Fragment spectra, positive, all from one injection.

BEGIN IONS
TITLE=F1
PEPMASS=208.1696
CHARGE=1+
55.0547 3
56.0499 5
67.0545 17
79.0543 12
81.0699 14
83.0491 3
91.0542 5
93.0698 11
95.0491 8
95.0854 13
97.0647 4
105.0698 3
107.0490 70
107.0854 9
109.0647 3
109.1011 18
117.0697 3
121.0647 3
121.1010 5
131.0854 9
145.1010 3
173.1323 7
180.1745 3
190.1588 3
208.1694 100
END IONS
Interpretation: Ion formula C13H22NO+; adduct and structure open. RT 211 s.
Fragment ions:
- 55.0547 = C4H7+ (C9H15NO lost)
- 56.0499 = C3H6N+ (C10H16O lost)
- 67.0545 = C5H7+ (C8H15NO lost)
- 79.0543 = C6H7+ (C7H15NO lost)
- 81.0699 = C6H9+ (C7H13NO lost)
- 83.0491 = C5H7O+ (C8H15N lost)
- 91.0542 = C7H7+ (C6H15NO lost)
- 93.0698 = C7H9+ (C6H13NO lost)
- 95.0491 = C6H7O+ (C7H15N lost)
- 95.0854 = C7H11+ (C6H11NO lost)
- 97.0647 = C6H9O+ (C7H13N lost)
- 105.0698 = C8H9+ (C5H13NO lost)
- 107.0490 = C7H7O+ (C6H15N lost)
- 107.0854 = C8H11+ (C5H11NO lost)
- 109.0647 = C7H9O+ (C6H13N lost)
- 109.1011 = C8H13+ (C5H9NO lost)
- 121.0647 = C8H9O+ (C5H13N lost)
- 121.1010 = C9H13+ (C4H9NO lost)
- 131.0854 = C10H11+ (C3H11NO lost)
- 145.1010 = C11H13+ (C2H9NO lost)
- 173.1323 = C13H17+ (H2O + NH3 lost)
- 180.1745 = C12H22N+ (CO lost)
- 190.1588 = C13H20N+ (H2O lost)
- 208.1694 = C13H22NO+ (precursor)

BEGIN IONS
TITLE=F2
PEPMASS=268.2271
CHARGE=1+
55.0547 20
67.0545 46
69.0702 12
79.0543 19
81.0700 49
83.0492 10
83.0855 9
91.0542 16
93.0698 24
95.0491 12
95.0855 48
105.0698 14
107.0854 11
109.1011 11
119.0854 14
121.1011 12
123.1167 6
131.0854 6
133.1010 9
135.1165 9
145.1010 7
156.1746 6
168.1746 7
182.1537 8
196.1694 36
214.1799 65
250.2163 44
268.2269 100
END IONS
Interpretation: Ion formula C16H30NO2+; adduct and structure open. RT 212 s.
Fragment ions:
- 55.0547 = C4H7+
- 67.0545 = C5H7+
- 69.0702 = C5H9+ (C11H21NO2 lost)
- 79.0543 = C6H7+ (C10H23NO2 lost)
- 81.0700 = C6H9+ (C10H21NO2 lost)
- 83.0492 = C5H7O+ (C11H23NO lost)
- 83.0855 = C6H11+ (C10H19NO2 lost)
- 91.0542 = C7H7+ (C9H23NO2 lost)
- 93.0698 = C7H9+ (C9H21NO2 lost)
- 95.0491 = C6H7O+ (C10H23NO lost)
- 95.0855 = C7H11+ (C9H19NO2 lost)
- 105.0698 = C8H9+ (C8H21NO2 lost)
- 107.0854 = C8H11+ (C8H19NO2 lost)
- 109.1011 = C8H13+ (C8H17NO2 lost)
- 119.0854 = C9H11+ (C7H19NO2 lost)
- 121.1011 = C9H13+ (C7H17NO2 lost)
- 123.1167 = C9H15+ (C7H15NO2 lost)
- 131.0854 = C10H11+ (C6H19NO2 lost)
- 133.1010 = C10H13+ (C6H17NO2 lost)
- 135.1165 = C10H15+ (C6H15NO2 lost)
- 145.1010 = C11H13+ (C5H17NO2 lost)
- 156.1746 = C10H22N+ (C6H8O2 lost)
- 168.1746 = C11H22N+ (C5H8O2 lost)
- 182.1537 = C11H20NO+ (C5H10O lost)
- 196.1694 = C12H22NO+ (C4H8O lost)
- 214.1799 = C12H24NO2+ (C4H6 lost)
- 250.2163 = C16H28NO+ (H2O lost)
- 268.2269 = C16H30NO2+ (precursor)

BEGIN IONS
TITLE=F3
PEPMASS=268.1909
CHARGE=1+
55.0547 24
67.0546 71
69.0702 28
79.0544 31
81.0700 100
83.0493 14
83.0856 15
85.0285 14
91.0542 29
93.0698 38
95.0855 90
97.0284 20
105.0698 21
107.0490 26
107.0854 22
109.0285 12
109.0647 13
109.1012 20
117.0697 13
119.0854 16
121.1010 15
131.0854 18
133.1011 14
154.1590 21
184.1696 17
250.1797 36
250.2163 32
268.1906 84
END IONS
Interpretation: Best ion formula, uncertain: C15H26NO3+. RT 215 s.
Fragment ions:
- 55.0547 = C4H7+
- 67.0546 = C5H7+
- 69.0702 = C5H9+ (C10H17NO3 lost)
- 79.0544 = C6H7+ (C9H19NO3 lost)
- 81.0700 = C6H9+ (C9H17NO3 lost)
- 83.0493 = C5H7O+ (C10H19NO2 lost)
- 83.0856 = C6H11+ (C9H15NO3 lost)
- 85.0285 = C4H5O2+ (C11H21NO lost)
- 91.0542 = C7H7+ (C8H19NO3 lost)
- 93.0698 = C7H9+ (C8H17NO3 lost)
- 95.0855 = C7H11+ (C8H15NO3 lost)
- 97.0284 = C5H5O2+ (C10H21NO lost)
- 105.0698 = C8H9+ (C7H17NO3 lost)
- 107.0490 = C7H7O+ (C8H19NO2 lost)
- 107.0854 = C8H11+ (C7H15NO3 lost)
- 109.0285 = C6H5O2+ (C9H21NO lost)
- 109.0647 = C7H9O+ (C8H17NO2 lost)
- 109.1012 = C8H13+ (C7H13NO3 lost)
- 117.0697 = C9H9+ (C6H17NO3 lost)
- 119.0854 = C9H11+ (C6H15NO3 lost)
- 121.1010 = C9H13+ (C6H13NO3 lost)
- 131.0854 = C10H11+ (C5H15NO3 lost)
- 133.1011 = C10H13+ (C5H13NO3 lost)
- 154.1590 = C10H20N+ (C5H6O3 lost)
- 184.1696 = C11H22NO+ (C4H4O2 lost)
- 250.1797 = C15H24NO2+ (H2O lost)
- 268.1906 = C15H26NO3+ (precursor)

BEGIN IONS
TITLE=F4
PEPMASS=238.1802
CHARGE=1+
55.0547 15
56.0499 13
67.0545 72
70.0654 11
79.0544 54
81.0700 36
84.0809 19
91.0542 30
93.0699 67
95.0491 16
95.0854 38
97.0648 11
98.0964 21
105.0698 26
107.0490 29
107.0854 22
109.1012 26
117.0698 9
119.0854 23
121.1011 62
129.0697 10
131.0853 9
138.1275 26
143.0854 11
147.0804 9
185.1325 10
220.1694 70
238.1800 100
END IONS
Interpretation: Ion formula C14H24NO2+; adduct and structure open. RT 217 s.
Chance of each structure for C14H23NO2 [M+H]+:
- 14-aminotetradeca-4,7,10-trienoic acid, NCCCC=CCC=CCC=CCCC(=O)O: 19%
- other: 81%
Fragment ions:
- 55.0547 = C4H7+ (C10H17NO2 lost)
- 56.0499 = C3H6N+ (C11H18O2 lost)
- 67.0545 = C5H7+ (C9H17NO2 lost)
- 70.0654 = C4H8N+ (C10H16O2 lost)
- 79.0544 = C6H7+ (C8H17NO2 lost)
- 81.0700 = C6H9+ (C8H15NO2 lost)
- 84.0809 = C5H10N+ (C9H14O2 lost)
- 91.0542 = C7H7+ (C7H17NO2 lost)
- 93.0699 = C7H9+ (C7H15NO2 lost)
- 95.0491 = C6H7O+ (C8H17NO lost)
- 95.0854 = C7H11+ (C7H13NO2 lost)
- 97.0648 = C6H9O+ (C8H15NO lost)
- 98.0964 = C6H12N+ (C8H12O2 lost)
- 105.0698 = C8H9+ (C6H15NO2 lost)
- 107.0490 = C7H7O+ (C7H17NO lost)
- 107.0854 = C8H11+ (C6H13NO2 lost)
- 109.1012 = C8H13+ (C6H11NO2 lost)
- 117.0698 = C9H9+ (C5H15NO2 lost)
- 119.0854 = C9H11+ (C5H13NO2 lost)
- 121.1011 = C9H13+ (C5H11NO2 lost)
- 129.0697 = C10H9+ (C4H15NO2 lost)
- 138.1275 = C9H16N+ (C5H8O2 lost)
- 143.0854 = C11H11+ (C3H13NO2 lost)
- 185.1325 = C14H17+ (2 H2O + NH3 lost)
- 220.1694 = C14H22NO+ (H2O lost)
- 238.1800 = C14H24NO2+ (precursor)

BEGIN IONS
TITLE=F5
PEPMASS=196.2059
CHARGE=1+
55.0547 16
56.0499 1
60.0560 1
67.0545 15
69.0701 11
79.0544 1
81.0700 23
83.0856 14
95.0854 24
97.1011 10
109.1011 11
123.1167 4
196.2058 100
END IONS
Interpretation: Ion formula C13H26N+; adduct and structure open. RT 219 s.
Fragment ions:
- 55.0547 = C4H7+ (C9H19N lost)
- 56.0499 = C3H6N+ (C10H20 lost)
- 67.0545 = C5H7+ (C8H19N lost)
- 69.0701 = C5H9+ (C8H17N lost)
- 79.0544 = C6H7+ (C7H19N lost)
- 81.0700 = C6H9+ (C7H17N lost)
- 83.0856 = C6H11+ (C7H15N lost)
- 95.0854 = C7H11+ (C6H15N lost)
- 97.1011 = C7H13+ (C6H13N lost)
- 109.1011 = C8H13+ (C5H13N lost)
- 123.1167 = C9H15+ (C4H11N lost)
- 196.2058 = C13H26N+ (precursor)

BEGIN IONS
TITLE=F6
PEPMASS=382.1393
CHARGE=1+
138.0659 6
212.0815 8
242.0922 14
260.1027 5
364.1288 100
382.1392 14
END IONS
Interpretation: C20H20N3O5+; most likely C20H19N3O5 as [M+H]+. No structure assigned. Class: Benzodioxoles. RT 220 s.
Fragment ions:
- 138.0659 = C6H8N3O+
- 212.0815 = C12H10N3O+ (C8H10O4 lost)
- 242.0922 = C13H12N3O2+ (C7H8O3 lost)
- 260.1027 = C13H14N3O3+ (C7H6O2 lost)
- 364.1288 = C20H18N3O4+ (H2O lost)
- 382.1392 = C20H20N3O5+ (precursor)

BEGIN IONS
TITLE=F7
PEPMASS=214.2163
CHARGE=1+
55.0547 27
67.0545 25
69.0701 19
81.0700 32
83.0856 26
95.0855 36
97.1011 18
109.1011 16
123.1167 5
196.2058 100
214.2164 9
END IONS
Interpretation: C13H28NO+; most likely C13H27NO as [M+H]+. No structure assigned. RT 221 s.
Fragment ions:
- 55.0547 = C4H7+ (C9H21NO lost)
- 67.0545 = C5H7+ (C8H21NO lost)
- 69.0701 = C5H9+ (C8H19NO lost)
- 81.0700 = C6H9+ (C7H19NO lost)
- 83.0856 = C6H11+ (C7H17NO lost)
- 95.0855 = C7H11+ (C6H17NO lost)
- 97.1011 = C7H13+ (C6H15NO lost)
- 109.1011 = C8H13+ (C5H15NO lost)
- 196.2058 = C13H26N+ (H2O lost)
- 214.2164 = C13H28NO+ (precursor)

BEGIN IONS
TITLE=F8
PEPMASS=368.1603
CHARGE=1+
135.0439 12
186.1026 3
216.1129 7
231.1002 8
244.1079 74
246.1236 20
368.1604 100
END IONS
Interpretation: C20H22N3O4+; most likely C20H21N3O4 as [M+H]+. No structure assigned. Class: Benzodioxoles. RT 221 s.
Fragment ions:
- 135.0439 = C8H7O2+
- 186.1026 = C11H12N3+ (C9H10O4 lost)
- 216.1129 = C12H14N3O+ (C8H8O3 lost)
- 231.1002 = C12H13N3O2+•
- 244.1079 = C13H14N3O2+ (C7H8O2 lost)
- 246.1236 = C13H16N3O2+ (C7H6O2 lost)
- 368.1604 = C20H22N3O4+ (precursor)

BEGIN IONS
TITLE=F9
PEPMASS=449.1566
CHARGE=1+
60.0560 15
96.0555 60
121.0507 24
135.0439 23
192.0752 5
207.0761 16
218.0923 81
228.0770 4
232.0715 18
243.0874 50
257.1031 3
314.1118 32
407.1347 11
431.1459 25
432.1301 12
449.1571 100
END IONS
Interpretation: C22H21N6O5+; most likely C22H20N6O5 as [M+H]+. No structure assigned. RT 221 s.
Fragment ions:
- 96.0555 = C4H6N3+
- 121.0507 = C5H5N4+
- 135.0439 = C8H7O2+
- 207.0761 = C10H11N2O3+
- 218.0923 = C11H12N3O2+
- 228.0770 = C12H10N3O2+
- 232.0715 = C11H10N3O3+
- 243.0874 = C12H11N4O2+
- 257.1031 = C13H13N4O2+ (C9H8N2O3 lost)
- 314.1118 = C14H14N6O3+•
- 407.1347 = C21H19N4O5+ (CH2N2 lost)
- 431.1459 = C22H19N6O4+ (H2O lost)
- 432.1301 = C22H18N5O5+ (NH3 lost)
- 449.1571 = C22H21N6O5+ (precursor)

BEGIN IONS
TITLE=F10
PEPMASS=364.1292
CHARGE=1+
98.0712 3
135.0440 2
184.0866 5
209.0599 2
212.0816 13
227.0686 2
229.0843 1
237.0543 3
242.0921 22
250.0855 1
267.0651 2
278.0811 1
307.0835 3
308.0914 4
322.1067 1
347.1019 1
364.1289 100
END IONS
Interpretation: Ion formula C20H18N3O4+; adduct and structure open. RT 221 s.
Fragment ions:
- 98.0712 = C4H8N3+
- 135.0440 = C8H7O2+
- 184.0866 = C11H10N3+ (C9H8O4 lost)
- 209.0599 = C14H9O2+ (C6H9N3O2 lost)
- 212.0816 = C12H10N3O+ (C8H8O3 lost)
- 227.0686 = C12H9N3O2+•
- 237.0543 = C15H9O3+ (C5H9N3O lost)
- 242.0921 = C13H12N3O2+ (C7H6O2 lost)
- 250.0855 = C16H12NO2+ (C4H6N2O2 lost)
- 267.0651 = C16H11O4+ (C4H7N3 lost)
- 278.0811 = C17H12NO3+ (C3H6N2O lost)
- 307.0835 = C18H13NO4+•
- 308.0914 = C18H14NO4+ (C2H4N2 lost)
- 322.1067 = C19H16NO4+ (CH2N2 lost)
- 347.1019 = C20H15N2O4+ (NH3 lost)
- 364.1289 = C20H18N3O4+ (precursor)

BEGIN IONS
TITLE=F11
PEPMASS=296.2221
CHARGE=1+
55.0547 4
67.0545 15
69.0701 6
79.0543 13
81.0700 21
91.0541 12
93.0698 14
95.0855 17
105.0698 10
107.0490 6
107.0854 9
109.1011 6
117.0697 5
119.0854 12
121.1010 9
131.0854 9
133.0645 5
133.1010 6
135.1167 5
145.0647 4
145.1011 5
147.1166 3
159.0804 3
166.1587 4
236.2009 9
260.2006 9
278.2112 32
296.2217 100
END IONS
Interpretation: Ion formula C17H30NO3+; adduct and structure open. RT 223 s.
Fragment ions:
- 55.0547 = C4H7+
- 67.0545 = C5H7+
- 69.0701 = C5H9+
- 79.0543 = C6H7+
- 81.0700 = C6H9+
- 91.0541 = C7H7+
- 93.0698 = C7H9+
- 95.0855 = C7H11+
- 105.0698 = C8H9+ (C9H21NO3 lost)
- 107.0490 = C7H7O+ (C10H23NO2 lost)
- 107.0854 = C8H11+ (C9H19NO3 lost)
- 109.1011 = C8H13+ (C9H17NO3 lost)
- 117.0697 = C9H9+ (C8H21NO3 lost)
- 119.0854 = C9H11+ (C8H19NO3 lost)
- 121.1010 = C9H13+ (C8H17NO3 lost)
- 131.0854 = C10H11+ (C7H19NO3 lost)
- 133.0645 = C9H9O+ (C8H21NO2 lost)
- 133.1010 = C10H13+ (C7H17NO3 lost)
- 135.1167 = C10H15+ (C7H15NO3 lost)
- 145.0647 = C10H9O+ (C7H21NO2 lost)
- 145.1011 = C11H13+ (C6H17NO3 lost)
- 147.1166 = C11H15+ (C6H15NO3 lost)
- 159.0804 = C11H11O+ (C6H19NO2 lost)
- 166.1587 = C11H20N+ (C6H10O3 lost)
- 236.2009 = C15H26NO+ (C2H4O2 lost)
- 260.2006 = C17H26NO+ (2 H2O lost)
- 278.2112 = C17H28NO2+ (H2O lost)
- 296.2217 = C17H30NO3+ (precursor)

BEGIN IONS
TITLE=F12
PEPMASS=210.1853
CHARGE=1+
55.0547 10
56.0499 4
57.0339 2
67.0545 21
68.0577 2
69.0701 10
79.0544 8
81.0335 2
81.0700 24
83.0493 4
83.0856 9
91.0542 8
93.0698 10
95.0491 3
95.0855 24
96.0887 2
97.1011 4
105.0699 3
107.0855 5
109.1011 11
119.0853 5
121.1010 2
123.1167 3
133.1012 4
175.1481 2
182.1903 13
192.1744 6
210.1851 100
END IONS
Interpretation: Ion formula C13H24NO+; adduct and structure open. RT 223 s.
Fragment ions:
- 55.0547 = C4H7+ (C9H17NO lost)
- 56.0499 = C3H6N+ (C10H18O lost)
- 57.0339 = C3H5O+ (C10H19N lost)
- 67.0545 = C5H7+ (C8H17NO lost)
- 69.0701 = C5H9+ (C8H15NO lost)
- 79.0544 = C6H7+ (C7H17NO lost)
- 81.0335 = C5H5O+ (C8H19N lost)
- 81.0700 = C6H9+ (C7H15NO lost)
- 83.0493 = C5H7O+ (C8H17N lost)
- 83.0856 = C6H11+ (C7H13NO lost)
- 91.0542 = C7H7+ (C6H17NO lost)
- 93.0698 = C7H9+ (C6H15NO lost)
- 95.0491 = C6H7O+ (C7H17N lost)
- 95.0855 = C7H11+ (C6H13NO lost)
- 97.1011 = C7H13+ (C6H11NO lost)
- 105.0699 = C8H9+ (C5H15NO lost)
- 107.0855 = C8H11+ (C5H13NO lost)
- 109.1011 = C8H13+ (C5H11NO lost)
- 121.1010 = C9H13+ (C4H11NO lost)
- 123.1167 = C9H15+ (C4H9NO lost)
- 133.1012 = C10H13+ (C3H11NO lost)
- 175.1481 = C13H19+ (H2O + NH3 lost)
- 182.1903 = C12H24N+ (CO lost)
- 192.1744 = C13H22N+ (H2O lost)
- 210.1851 = C13H24NO+ (precursor)

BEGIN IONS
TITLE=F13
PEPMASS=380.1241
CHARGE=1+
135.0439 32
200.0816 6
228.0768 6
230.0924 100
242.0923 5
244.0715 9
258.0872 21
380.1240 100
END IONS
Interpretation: C20H18N3O5+; most likely C20H17N3O5 as [M+H]+. No structure assigned. RT 223 s.
Fragment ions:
- 135.0439 = C8H7O2+
- 200.0816 = C11H10N3O+ (C9H8O4 lost)
- 228.0768 = C12H10N3O2+ (C8H8O3 lost)
- 230.0924 = C12H12N3O2+ (C8H6O3 lost)
- 242.0923 = C13H12N3O2+ (C7H6O3 lost)
- 244.0715 = C12H10N3O3+ (C8H8O2 lost)
- 258.0872 = C13H12N3O3+ (C7H6O2 lost)
- 380.1240 = C20H18N3O5+ (precursor)

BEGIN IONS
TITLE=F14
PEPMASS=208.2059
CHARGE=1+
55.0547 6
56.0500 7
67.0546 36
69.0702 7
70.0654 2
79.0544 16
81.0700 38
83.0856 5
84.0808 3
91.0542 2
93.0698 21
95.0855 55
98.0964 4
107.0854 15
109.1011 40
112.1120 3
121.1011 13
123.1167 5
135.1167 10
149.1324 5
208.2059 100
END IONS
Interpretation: Ion formula C14H26N+; adduct and structure open. RT 224 s.
Fragment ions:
- 55.0547 = C4H7+ (C10H19N lost)
- 56.0500 = C3H6N+ (C11H20 lost)
- 67.0546 = C5H7+ (C9H19N lost)
- 69.0702 = C5H9+ (C9H17N lost)
- 70.0654 = C4H8N+ (C10H18 lost)
- 79.0544 = C6H7+ (C8H19N lost)
- 81.0700 = C6H9+ (C8H17N lost)
- 83.0856 = C6H11+ (C8H15N lost)
- 84.0808 = C5H10N+ (C9H16 lost)
- 91.0542 = C7H7+ (C7H19N lost)
- 93.0698 = C7H9+ (C7H17N lost)
- 95.0855 = C7H11+ (C7H15N lost)
- 98.0964 = C6H12N+ (C8H14 lost)
- 107.0854 = C8H11+ (C6H15N lost)
- 109.1011 = C8H13+ (C6H13N lost)
- 112.1120 = C7H14N+ (C7H12 lost)
- 121.1011 = C9H13+ (C5H13N lost)
- 123.1167 = C9H15+ (C5H11N lost)
- 135.1167 = C10H15+ (C4H11N lost)
- 149.1324 = C11H17+ (C3H9N lost)
- 208.2059 = C14H26N+ (precursor)

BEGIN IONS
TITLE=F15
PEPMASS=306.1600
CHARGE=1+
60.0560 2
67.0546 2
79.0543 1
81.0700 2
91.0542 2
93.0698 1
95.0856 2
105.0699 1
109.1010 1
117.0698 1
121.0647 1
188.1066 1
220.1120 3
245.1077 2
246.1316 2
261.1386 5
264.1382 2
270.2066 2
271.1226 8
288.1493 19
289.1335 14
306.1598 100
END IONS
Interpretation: Ion formula C19H20N3O+; adduct and structure open. RT 224 s.
Fragment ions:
- 67.0546 = C5H7+
- 79.0543 = C6H7+
- 81.0700 = C6H9+
- 91.0542 = C7H7+
- 93.0698 = C7H9+
- 95.0856 = C7H11+
- 105.0699 = C8H9+
- 109.1010 = C8H13+ (C11H7N3O lost)
- 117.0698 = C9H9+ (C10H11N3O lost)
- 121.0647 = C8H9O+ (C11H11N3 lost)
- 188.1066 = C12H14NO+ (C7H6N2 lost)
- 220.1120 = C16H14N+ (C3H6N2O lost)
- 245.1077 = C17H13N2+ (C2H7NO lost)
- 261.1386 = C18H17N2+ (CH3NO lost)
- 264.1382 = C18H18NO+ (CH2N2 lost)
- 271.1226 = C19H15N2+ (H2O + NH3 lost)
- 288.1493 = C19H18N3+ (H2O lost)
- 289.1335 = C19H17N2O+ (NH3 lost)
- 306.1598 = C19H20N3O+ (precursor)

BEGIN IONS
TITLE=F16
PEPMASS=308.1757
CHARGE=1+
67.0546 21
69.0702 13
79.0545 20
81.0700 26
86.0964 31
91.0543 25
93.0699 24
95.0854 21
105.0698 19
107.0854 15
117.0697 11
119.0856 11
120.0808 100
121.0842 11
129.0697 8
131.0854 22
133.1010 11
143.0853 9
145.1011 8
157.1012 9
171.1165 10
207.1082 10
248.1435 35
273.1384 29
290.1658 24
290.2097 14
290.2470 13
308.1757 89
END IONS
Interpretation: Best ion formula, uncertain: C19H22N3O+. RT 228 s.
Fragment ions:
- 67.0546 = C5H7+
- 69.0702 = C5H9+
- 79.0545 = C6H7+
- 81.0700 = C6H9+
- 86.0964 = C5H12N+
- 91.0543 = C7H7+
- 93.0699 = C7H9+
- 95.0854 = C7H11+
- 105.0698 = C8H9+
- 107.0854 = C8H11+
- 117.0697 = C9H9+ (C10H13N3O lost)
- 119.0856 = C9H11+ (C10H11N3O lost)
- 120.0808 = C8H10N+ (C11H12N2O lost)
- 129.0697 = C10H9+ (C9H13N3O lost)
- 131.0854 = C10H11+ (C9H11N3O lost)
- 133.1010 = C10H13+ (C9H9N3O lost)
- 143.0853 = C11H11+ (C8H11N3O lost)
- 145.1011 = C11H13+ (C8H9N3O lost)
- 157.1012 = C12H13+ (C7H9N3O lost)
- 171.1165 = C13H15+ (C6H7N3O lost)
- 248.1435 = C18H18N+ (CH4N2O lost)
- 273.1384 = C19H17N2+ (H2O + NH3 lost)
- 290.1658 = C19H20N3+ (H2O lost)
- 308.1757 = C19H22N3O+ (precursor)

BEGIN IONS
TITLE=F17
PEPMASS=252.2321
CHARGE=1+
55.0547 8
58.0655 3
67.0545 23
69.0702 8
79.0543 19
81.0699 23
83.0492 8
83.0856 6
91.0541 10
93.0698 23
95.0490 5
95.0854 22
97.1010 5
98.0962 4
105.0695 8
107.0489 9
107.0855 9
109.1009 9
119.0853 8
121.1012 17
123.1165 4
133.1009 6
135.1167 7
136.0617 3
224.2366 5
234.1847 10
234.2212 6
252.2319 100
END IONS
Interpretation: Ion formula C16H30NO+; adduct and structure open. RT 233 s.
Fragment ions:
- 55.0547 = C4H7+ (C12H23NO lost)
- 58.0655 = C3H8N+ (C13H22O lost)
- 67.0545 = C5H7+ (C11H23NO lost)
- 69.0702 = C5H9+ (C11H21NO lost)
- 79.0543 = C6H7+ (C10H23NO lost)
- 81.0699 = C6H9+ (C10H21NO lost)
- 83.0492 = C5H7O+ (C11H23N lost)
- 83.0856 = C6H11+ (C10H19NO lost)
- 91.0541 = C7H7+ (C9H23NO lost)
- 93.0698 = C7H9+ (C9H21NO lost)
- 95.0490 = C6H7O+ (C10H23N lost)
- 95.0854 = C7H11+ (C9H19NO lost)
- 97.1010 = C7H13+ (C9H17NO lost)
- 98.0962 = C6H12N+ (C10H18O lost)
- 105.0695 = C8H9+ (C8H21NO lost)
- 107.0489 = C7H7O+ (C9H23N lost)
- 107.0855 = C8H11+ (C8H19NO lost)
- 109.1009 = C8H13+ (C8H17NO lost)
- 119.0853 = C9H11+ (C7H19NO lost)
- 121.1012 = C9H13+ (C7H17NO lost)
- 123.1165 = C9H15+ (C7H15NO lost)
- 133.1009 = C10H13+ (C6H17NO lost)
- 135.1167 = C10H15+ (C6H15NO lost)
- 224.2366 = C15H30N+ (CO lost)
- 234.2212 = C16H28N+ (H2O lost)
- 252.2319 = C16H30NO+ (precursor)

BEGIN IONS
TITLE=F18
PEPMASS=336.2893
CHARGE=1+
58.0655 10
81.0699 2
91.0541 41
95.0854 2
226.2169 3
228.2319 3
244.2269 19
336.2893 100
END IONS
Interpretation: C21H38NO2+; most likely C21H38NO2 as [M]+. No structure assigned. Class: Benzene and substituted derivatives. RT 234 s.
Chance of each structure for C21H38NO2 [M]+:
- C[N+](C)(CCCCCCCCCCC(O)CO)Cc1ccccc1 (in silico): 18%
- other: 82%
Fragment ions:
- 58.0655 = C3H8N+
- 81.0699 = C6H9+
- 91.0541 = C7H7+
- 95.0854 = C7H11+
- 226.2169 = C14H28NO+ (C7H10O lost)
- 228.2319 = C14H30NO+ (C7H8O lost)
- 244.2269 = C14H30NO2+ (C7H8 lost)
- 336.2893 = C21H38NO2+ (precursor)

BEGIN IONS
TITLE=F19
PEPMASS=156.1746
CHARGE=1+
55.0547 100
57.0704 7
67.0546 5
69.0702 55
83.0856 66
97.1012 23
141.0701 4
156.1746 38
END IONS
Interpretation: Ion formula C10H22N+; adduct and structure open. RT 236 s.
Fragment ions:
- 55.0547 = C4H7+ (C6H15N lost)
- 57.0704 = C4H9+ (C6H13N lost)
- 67.0546 = C5H7+ (C5H15N lost)
- 69.0702 = C5H9+ (C5H13N lost)
- 83.0856 = C6H11+ (C4H11N lost)
- 97.1012 = C7H13+ (C3H9N lost)
- 156.1746 = C10H22N+ (precursor)

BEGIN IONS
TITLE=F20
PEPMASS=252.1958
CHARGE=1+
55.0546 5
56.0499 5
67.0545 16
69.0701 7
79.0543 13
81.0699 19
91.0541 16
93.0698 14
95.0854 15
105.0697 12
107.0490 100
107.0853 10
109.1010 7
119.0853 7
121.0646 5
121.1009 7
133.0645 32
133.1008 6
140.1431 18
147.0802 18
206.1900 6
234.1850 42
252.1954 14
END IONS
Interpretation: Ion formula C15H26NO2+; adduct and structure open. RT 237 s.
Fragment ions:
- 55.0546 = C4H7+ (C11H19NO2 lost)
- 56.0499 = C3H6N+ (C12H20O2 lost)
- 67.0545 = C5H7+ (C10H19NO2 lost)
- 69.0701 = C5H9+ (C10H17NO2 lost)
- 79.0543 = C6H7+ (C9H19NO2 lost)
- 81.0699 = C6H9+ (C9H17NO2 lost)
- 91.0541 = C7H7+ (C8H19NO2 lost)
- 93.0698 = C7H9+ (C8H17NO2 lost)
- 95.0854 = C7H11+ (C8H15NO2 lost)
- 105.0697 = C8H9+ (C7H17NO2 lost)
- 107.0490 = C7H7O+ (C8H19NO lost)
- 107.0853 = C8H11+ (C7H15NO2 lost)
- 109.1010 = C8H13+ (C7H13NO2 lost)
- 119.0853 = C9H11+ (C6H15NO2 lost)
- 121.0646 = C8H9O+ (C7H17NO lost)
- 121.1009 = C9H13+ (C6H13NO2 lost)
- 133.0645 = C9H9O+ (C6H17NO lost)
- 133.1008 = C10H13+ (C5H13NO2 lost)
- 140.1431 = C9H18N+ (C6H8O2 lost)
- 206.1900 = C14H24N+ (CH2O2 lost)
- 234.1850 = C15H24NO+ (H2O lost)
- 252.1954 = C15H26NO2+ (precursor)

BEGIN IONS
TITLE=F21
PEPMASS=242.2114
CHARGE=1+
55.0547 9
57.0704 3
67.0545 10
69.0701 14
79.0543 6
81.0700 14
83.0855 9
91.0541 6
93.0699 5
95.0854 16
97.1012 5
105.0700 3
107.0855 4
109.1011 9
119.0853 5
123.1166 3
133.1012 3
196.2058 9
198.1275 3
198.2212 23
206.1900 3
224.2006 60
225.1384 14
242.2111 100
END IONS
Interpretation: Ion formula C14H28NO2+; adduct and structure open. RT 238 s.
Fragment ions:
- 55.0547 = C4H7+ (C10H21NO2 lost)
- 57.0704 = C4H9+ (C10H19NO2 lost)
- 67.0545 = C5H7+ (C9H21NO2 lost)
- 69.0701 = C5H9+ (C9H19NO2 lost)
- 79.0543 = C6H7+ (C8H21NO2 lost)
- 81.0700 = C6H9+ (C8H19NO2 lost)
- 83.0855 = C6H11+ (C8H17NO2 lost)
- 91.0541 = C7H7+ (C7H21NO2 lost)
- 93.0699 = C7H9+ (C7H19NO2 lost)
- 95.0854 = C7H11+ (C7H17NO2 lost)
- 97.1012 = C7H13+ (C7H15NO2 lost)
- 105.0700 = C8H9+ (C6H19NO2 lost)
- 107.0855 = C8H11+ (C6H17NO2 lost)
- 109.1011 = C8H13+ (C6H15NO2 lost)
- 119.0853 = C9H11+ (C5H17NO2 lost)
- 123.1166 = C9H15+ (C5H13NO2 lost)
- 133.1012 = C10H13+ (C4H15NO2 lost)
- 196.2058 = C13H26N+ (CH2O2 lost)
- 198.2212 = C13H28N+ (CO2 lost)
- 206.1900 = C14H24N+ (2 H2O lost)
- 224.2006 = C14H26NO+ (H2O lost)
- 242.2111 = C14H28NO2+ (precursor)

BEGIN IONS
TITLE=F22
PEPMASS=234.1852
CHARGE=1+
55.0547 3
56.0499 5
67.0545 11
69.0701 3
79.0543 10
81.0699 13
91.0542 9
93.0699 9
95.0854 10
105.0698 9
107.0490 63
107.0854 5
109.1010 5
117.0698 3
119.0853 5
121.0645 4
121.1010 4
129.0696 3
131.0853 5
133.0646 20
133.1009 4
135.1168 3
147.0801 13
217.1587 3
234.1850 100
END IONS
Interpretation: Ion formula C15H24NO+; adduct and structure open. Co-elutes with F20, which gives this ion as a fragment: possibly formed in the source. RT 239 s.
Fragment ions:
- 55.0547 = C4H7+ (C11H17NO lost)
- 56.0499 = C3H6N+ (C12H18O lost)
- 67.0545 = C5H7+ (C10H17NO lost)
- 69.0701 = C5H9+ (C10H15NO lost)
- 79.0543 = C6H7+ (C9H17NO lost)
- 81.0699 = C6H9+ (C9H15NO lost)
- 91.0542 = C7H7+ (C8H17NO lost)
- 93.0699 = C7H9+ (C8H15NO lost)
- 95.0854 = C7H11+ (C8H13NO lost)
- 105.0698 = C8H9+ (C7H15NO lost)
- 107.0490 = C7H7O+ (C8H17N lost)
- 107.0854 = C8H11+ (C7H13NO lost)
- 109.1010 = C8H13+ (C7H11NO lost)
- 117.0698 = C9H9+ (C6H15NO lost)
- 119.0853 = C9H11+ (C6H13NO lost)
- 121.0645 = C8H9O+ (C7H15N lost)
- 121.1010 = C9H13+ (C6H11NO lost)
- 131.0853 = C10H11+ (C5H13NO lost)
- 133.0646 = C9H9O+ (C6H15N lost)
- 133.1009 = C10H13+ (C5H11NO lost)
- 135.1168 = C10H15+ (C5H9NO lost)
- 147.0801 = C10H11O+ (C5H13N lost)
- 217.1587 = C15H21O+ (NH3 lost)
- 234.1850 = C15H24NO+ (precursor)

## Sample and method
Source given for the study: environmental samples
Mass spectrometer: Q Exactive
Preparation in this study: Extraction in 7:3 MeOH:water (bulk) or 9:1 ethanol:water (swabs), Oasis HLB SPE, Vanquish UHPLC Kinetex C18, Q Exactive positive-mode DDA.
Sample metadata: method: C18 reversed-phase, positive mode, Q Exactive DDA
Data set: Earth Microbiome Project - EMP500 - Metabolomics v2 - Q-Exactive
